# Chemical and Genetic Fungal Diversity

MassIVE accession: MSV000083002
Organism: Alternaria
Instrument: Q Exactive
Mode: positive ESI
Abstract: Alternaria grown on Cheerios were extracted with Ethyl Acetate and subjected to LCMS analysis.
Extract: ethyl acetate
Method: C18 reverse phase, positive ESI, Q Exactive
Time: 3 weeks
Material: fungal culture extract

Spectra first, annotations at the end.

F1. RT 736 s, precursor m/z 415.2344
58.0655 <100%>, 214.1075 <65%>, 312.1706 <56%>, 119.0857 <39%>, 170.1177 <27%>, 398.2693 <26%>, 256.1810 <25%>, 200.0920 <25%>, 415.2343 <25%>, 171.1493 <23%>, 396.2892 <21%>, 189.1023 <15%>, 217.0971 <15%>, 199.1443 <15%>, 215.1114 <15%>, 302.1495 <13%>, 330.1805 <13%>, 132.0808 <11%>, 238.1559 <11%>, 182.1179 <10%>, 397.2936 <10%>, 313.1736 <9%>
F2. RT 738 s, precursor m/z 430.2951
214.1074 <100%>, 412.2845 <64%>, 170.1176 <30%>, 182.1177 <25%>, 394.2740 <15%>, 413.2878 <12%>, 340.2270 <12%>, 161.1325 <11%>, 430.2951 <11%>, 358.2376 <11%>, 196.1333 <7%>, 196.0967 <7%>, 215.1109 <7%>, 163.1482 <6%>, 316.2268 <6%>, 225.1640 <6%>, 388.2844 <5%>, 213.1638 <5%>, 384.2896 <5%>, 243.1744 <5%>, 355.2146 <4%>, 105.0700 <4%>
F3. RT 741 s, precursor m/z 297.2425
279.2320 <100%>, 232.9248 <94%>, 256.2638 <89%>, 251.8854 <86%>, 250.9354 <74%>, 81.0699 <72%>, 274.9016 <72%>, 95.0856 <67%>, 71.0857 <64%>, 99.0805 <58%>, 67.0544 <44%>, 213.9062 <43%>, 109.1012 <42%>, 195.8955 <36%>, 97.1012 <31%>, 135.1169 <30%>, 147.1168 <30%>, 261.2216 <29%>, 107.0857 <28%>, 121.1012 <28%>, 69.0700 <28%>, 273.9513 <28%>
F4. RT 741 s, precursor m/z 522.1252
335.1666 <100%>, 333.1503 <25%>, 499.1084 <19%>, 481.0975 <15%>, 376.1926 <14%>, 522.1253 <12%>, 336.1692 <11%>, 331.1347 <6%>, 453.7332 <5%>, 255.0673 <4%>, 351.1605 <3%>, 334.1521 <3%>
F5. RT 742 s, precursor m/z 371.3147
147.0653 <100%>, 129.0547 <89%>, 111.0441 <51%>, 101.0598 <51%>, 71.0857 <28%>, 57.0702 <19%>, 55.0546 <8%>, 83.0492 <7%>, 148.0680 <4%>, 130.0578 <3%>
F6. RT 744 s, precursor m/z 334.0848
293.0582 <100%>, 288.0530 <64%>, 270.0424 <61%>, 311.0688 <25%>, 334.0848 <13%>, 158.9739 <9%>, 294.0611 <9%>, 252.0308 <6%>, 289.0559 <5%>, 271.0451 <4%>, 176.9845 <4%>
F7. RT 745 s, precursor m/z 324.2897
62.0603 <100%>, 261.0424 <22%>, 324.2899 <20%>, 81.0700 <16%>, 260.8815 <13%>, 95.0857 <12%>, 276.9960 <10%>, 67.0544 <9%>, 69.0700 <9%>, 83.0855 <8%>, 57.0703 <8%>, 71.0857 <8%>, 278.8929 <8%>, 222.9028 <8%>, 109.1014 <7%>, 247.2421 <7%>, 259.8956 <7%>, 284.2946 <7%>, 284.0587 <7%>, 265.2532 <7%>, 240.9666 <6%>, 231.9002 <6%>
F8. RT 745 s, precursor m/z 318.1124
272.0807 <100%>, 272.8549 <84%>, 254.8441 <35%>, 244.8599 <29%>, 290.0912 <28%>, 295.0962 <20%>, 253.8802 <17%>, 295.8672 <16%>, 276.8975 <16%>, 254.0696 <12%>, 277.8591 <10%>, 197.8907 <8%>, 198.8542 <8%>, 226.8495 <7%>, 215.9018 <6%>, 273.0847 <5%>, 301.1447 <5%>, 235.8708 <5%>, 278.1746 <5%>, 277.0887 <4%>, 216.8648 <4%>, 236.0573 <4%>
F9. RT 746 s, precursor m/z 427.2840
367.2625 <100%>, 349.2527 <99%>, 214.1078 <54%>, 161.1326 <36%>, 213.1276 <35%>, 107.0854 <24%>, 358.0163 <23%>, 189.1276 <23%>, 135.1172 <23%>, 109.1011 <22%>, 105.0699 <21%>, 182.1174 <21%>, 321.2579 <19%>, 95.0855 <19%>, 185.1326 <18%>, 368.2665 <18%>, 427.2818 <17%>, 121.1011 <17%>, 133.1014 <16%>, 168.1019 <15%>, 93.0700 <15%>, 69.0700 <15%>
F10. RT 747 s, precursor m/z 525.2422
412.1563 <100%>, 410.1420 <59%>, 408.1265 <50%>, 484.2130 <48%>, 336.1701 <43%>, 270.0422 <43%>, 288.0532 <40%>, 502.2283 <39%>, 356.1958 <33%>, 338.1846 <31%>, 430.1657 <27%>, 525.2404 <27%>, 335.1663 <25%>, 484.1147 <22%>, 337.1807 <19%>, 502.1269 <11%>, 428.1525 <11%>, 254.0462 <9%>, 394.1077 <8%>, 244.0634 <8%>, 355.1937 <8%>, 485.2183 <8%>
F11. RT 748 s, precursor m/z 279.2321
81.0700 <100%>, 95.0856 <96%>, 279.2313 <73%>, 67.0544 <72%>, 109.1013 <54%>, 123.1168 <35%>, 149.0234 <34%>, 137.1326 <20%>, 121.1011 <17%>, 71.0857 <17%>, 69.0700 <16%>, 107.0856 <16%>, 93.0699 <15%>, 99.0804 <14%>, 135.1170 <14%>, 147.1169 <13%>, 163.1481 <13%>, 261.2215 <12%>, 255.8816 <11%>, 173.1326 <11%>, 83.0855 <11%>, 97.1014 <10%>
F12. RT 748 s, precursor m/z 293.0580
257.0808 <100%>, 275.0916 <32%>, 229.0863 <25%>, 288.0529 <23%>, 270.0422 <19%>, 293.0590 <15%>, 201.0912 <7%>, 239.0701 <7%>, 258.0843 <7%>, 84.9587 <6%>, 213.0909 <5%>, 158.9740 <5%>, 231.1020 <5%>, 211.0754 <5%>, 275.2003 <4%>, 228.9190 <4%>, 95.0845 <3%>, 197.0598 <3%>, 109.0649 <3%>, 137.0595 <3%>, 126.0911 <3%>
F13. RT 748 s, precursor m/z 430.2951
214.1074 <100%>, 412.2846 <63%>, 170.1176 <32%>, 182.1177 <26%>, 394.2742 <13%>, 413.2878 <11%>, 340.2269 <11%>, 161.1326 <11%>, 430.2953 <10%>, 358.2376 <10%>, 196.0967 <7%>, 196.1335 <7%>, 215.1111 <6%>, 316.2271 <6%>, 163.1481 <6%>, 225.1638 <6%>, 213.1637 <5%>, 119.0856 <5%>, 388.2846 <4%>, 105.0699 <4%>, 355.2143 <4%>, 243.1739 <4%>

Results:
F1 (415.2344): [M+H]+ of C22H30N4O4: Tentoxin, CC(C)CC1NC(=O)C(C)N(C)C(=O)CNC(=O)C(=Cc2ccccc2)N(C)C1=O, or an isomer much like it. Likely class: Carboxylic acids and derivatives. (p = 0.91).
Annotated peaks: 58.0655 C3H8N+ | 119.0857 C9H11+ | 132.0808 C9H10N+ | 170.1177 C9H16NO2+ | 171.1493 C9H19N2O+ | 182.1179 C10H16NO2+ | 189.1023 C11H13N2O+ | 199.1443 C10H19N2O2+ | 200.0920 C9H14NO4+ | 214.1075 C10H16NO4+ | 217.0971 C12H13N2O2+ | 238.1559 C12H20N3O2+ | 256.1810 C16H22N3+ | 302.1495 C16H20N3O3+ | 312.1706 C18H22N3O2+ | 330.1805 C18H24N3O3+ loss of C4H7NO | 415.2343 C22H31N4O4+ (precursor)
Chance of each structure for C22H30N4O4 [M+H]+: Tentoxin, CC(C)CC1NC(=O)C(C)N(C)C(=O)CNC(=O)C(=Cc2ccccc2)N(C)C1=O, p=0.36 | CC(C)CC1NC(=O)C(=Cc2ccccc2)N(C)C(=O)CNC(=O)C(C)N(C)C1=O, p=0.04 | CC(C)CC1NC(=O)CNC(=O)C(=Cc2ccccc2)N(C)C(=O)C(C)N(C)C1=O, p=0.03 | other, p=0.57
F2 (430.2951): [M+H]+ of C26H39NO4; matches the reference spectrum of CCC(C)c1c(O)c(C(=O)C2C3C(C)CC(C)CC3C=CC2C2(C)OC2C)c(O)n1C.
Annotated peaks: 105.0700 C8H9+ | 161.1325 C12H17+ | 163.1482 C12H19+ | 170.1176 C9H16NO2+ (*c1c(O)c(C(C)CC)n(C)c1O) | 182.1177 C10H16NO2+ | 196.0967 C10H14NO3+ (*C(=O)c1c(O)c(C(C)CC)n(C)c1O) | 196.1333 C11H18NO2+ | 213.1638 C16H21+ | 214.1074 C10H16NO4+ | 225.1640 C17H21+ | 243.1744 C17H23O+ | 316.2268 C20H30NO2+ | 340.2270 C22H30NO2+ loss of C4H10O2 | 358.2376 C22H32NO3+ (*C1C=CC2CC(C)CC(C)C2C1C(=O)c1c(O)c(C(C)CC)n(C)c1O) | 384.2896 C25H38NO2+ loss of CH2O2 | 388.2844 C24H38NO3+ loss of C2H2O | 394.2740 C26H36NO2+ loss of 2 H2O | 412.2845 C26H38NO3+ loss of H2O | 430.2951 C26H40NO4+ (precursor)
F3 (297.2425): The ion is C18H33O3+.
Annotated peaks: 67.0544 C5H7+ | 69.0700 C5H9+ | 71.0857 C5H11+ | 81.0699 C6H9+ | 95.0856 C7H11+ | 97.1012 C7H13+ | 99.0805 C6H11O+ | 107.0857 C8H11+ | 109.1012 C8H13+ | 121.1012 C9H13+ | 135.1169 C10H15+ | 147.1168 C11H15+ | 261.2216 C18H29O+ loss of 2 H2O | 279.2320 C18H31O2+ loss of H2O
F4 (522.1252): Unassigned.
F5 (371.3147): Neutral formula C22H42O4 ([M+H]+); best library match Di(2-ethylhexyl) adipate, SMILES CCCCC(CC)COC(=O)CCCCC(=O)OCC(CC)CCCC. Belongs to Lipids and lipid-like molecules / Fatty Acyls.
Annotated peaks: 55.0546 C4H7+ | 57.0702 C4H9+ (*CCCC) | 71.0857 C5H11+ | 83.0492 C5H7O+ | 101.0598 C5H9O2+ | 111.0441 C6H7O2+ | 129.0547 C6H9O3+ | 147.0653 C6H11O4+
F6 (334.0848): No confident match or formula.
F7 (324.2897): Fragments are those of a N-acylethanolamine. Mass fits NAE 18:2, C20H37NO2, as [M+H]+.
Annotated peaks: 57.0703 C4H9+ | 62.0603 C2H8NO+ | 67.0544 C5H7+ | 69.0700 C5H9+ | 71.0857 C5H11+ | 81.0700 C6H9+ | 83.0855 C6H11+ | 95.0857 C7H11+ | 109.1014 C8H13+ | 247.2421 C18H31+ loss of C2H7NO2 | 265.2532 C18H33O+ loss of C2H5NO | 324.2899 C20H38NO2+ (precursor)
F8 (318.1124): Unassigned.
F9 (427.2840): The ion is C27H39O4+. (p = 0.99).
Annotated peaks: 69.0700 C5H9+ | 93.0700 C7H9+ | 95.0855 C7H11+ | 105.0699 C8H9+ | 107.0854 C8H11+ | 109.1011 C8H13+ | 121.1011 C9H13+ | 133.1014 C10H13+ | 135.1172 C10H15+ | 161.1326 C12H17+ | 185.1326 C14H17+ | 189.1276 C13H17O+ | 213.1276 C15H17O+ | 321.2579 C24H33+ | 349.2527 C25H33O+ loss of C2H6O3 | 367.2625 C25H35O2+ loss of C2H4O2 | 427.2818 C27H39O4+ (precursor)
F10 (525.2422): Unassigned.
F11 (279.2321): The ion is C18H31O2+. Likely class: Fatty Acyls. (p = 1.00).
Annotated peaks: 67.0544 C5H7+ | 69.0700 C5H9+ | 71.0857 C5H11+ | 81.0700 C6H9+ | 83.0855 C6H11+ | 93.0699 C7H9+ | 95.0856 C7H11+ | 97.1014 C7H13+ | 99.0804 C6H11O+ | 107.0856 C8H11+ | 109.1013 C8H13+ | 121.1011 C9H13+ | 123.1168 C9H15+ | 135.1170 C10H15+ | 137.1326 C10H17+ | 147.1169 C11H15+ | 163.1481 C12H19+ | 261.2215 C18H29O+ loss of H2O | 279.2313 C18H31O2+ (precursor)
F12 (293.0580): Unknown.
F13 (430.2951): Level 2: C26H39NO4 | [M+H]+ | CCC(C)c1c(O)c(C(=O)C2C3C(C)CC(C)CC3C=CC2C2(C)OC2C)c(O)n1C.
Annotated peaks: 105.0699 C8H9+ | 119.0856 C9H11+ | 161.1326 C12H17+ | 163.1481 C12H19+ | 170.1176 C9H16NO2+ (*c1c(O)c(C(C)CC)n(C)c1O) | 182.1177 C10H16NO2+ | 196.0967 C10H14NO3+ (*C(=O)c1c(O)c(C(C)CC)n(C)c1O) | 196.1335 C11H18NO2+ | 213.1637 C16H21+ | 214.1074 C10H16NO4+ | 225.1638 C17H21+ | 243.1739 C17H23O+ | 316.2271 C20H30NO2+ | 340.2269 C22H30NO2+ loss of C4H10O2 | 358.2376 C22H32NO3+ (*C1C=CC2CC(C)CC(C)C2C1C(=O)c1c(O)c(C(C)CC)n(C)c1O) | 388.2846 C24H38NO3+ loss of C2H2O | 394.2742 C26H36NO2+ loss of 2 H2O | 412.2846 C26H38NO3+ loss of H2O | 430.2953 C26H40NO4+ (precursor)
